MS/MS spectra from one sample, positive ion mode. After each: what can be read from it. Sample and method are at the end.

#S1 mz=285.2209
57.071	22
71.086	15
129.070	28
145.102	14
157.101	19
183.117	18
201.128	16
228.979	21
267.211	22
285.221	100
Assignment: Tentative composition C20H29O+. RT 446 s.
Fragment ions: 285.221: C20H29O+ precursor | 267.211: C20H27+ | 201.128: C14H17O+ | 183.117: C14H15+ | 157.101: C12H13+ | 145.102: C11H13+ | 129.070: C10H9+ | 71.086: C5H11+ | 57.071: C4H9+

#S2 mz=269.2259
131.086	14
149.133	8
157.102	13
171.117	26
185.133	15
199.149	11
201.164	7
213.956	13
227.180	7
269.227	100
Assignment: Composition C20H29+; not identified further. RT 444 s.
Fragment ions: 269.227: C20H29+ precursor | 227.180: C17H23+ | 201.164: C15H21+ | 199.149: C15H19+ | 185.133: C14H17+ | 171.117: C13H15+ | 157.102: C12H13+ | 149.133: C11H17+ | 131.086: C10H11+

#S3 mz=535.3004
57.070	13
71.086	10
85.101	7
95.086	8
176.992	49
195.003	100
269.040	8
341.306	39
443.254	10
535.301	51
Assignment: [M+Na]+ of LPG 18:0, C24H49O9P. RT 447 s.
Fragment ions: 535.301: C24H49NaO9P+ precursor | 443.254: C21H41NaO6P+ | 341.306: C21H41O3+ | 269.040: C6H15NaO8P+ | 195.003: C3H9NaO6P+ | 176.992: C3H7NaO5P+ | 95.086: C7H11+ | 85.101: C6H13+ | 71.086: C5H11+ | 57.070: C4H9+

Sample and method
Species: Mus musculus
Instrument: Q Exactive
Method: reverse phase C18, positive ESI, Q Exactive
Extract: methanol-water (1:1)
Title: ABX 3D Mouse Plates 1-16
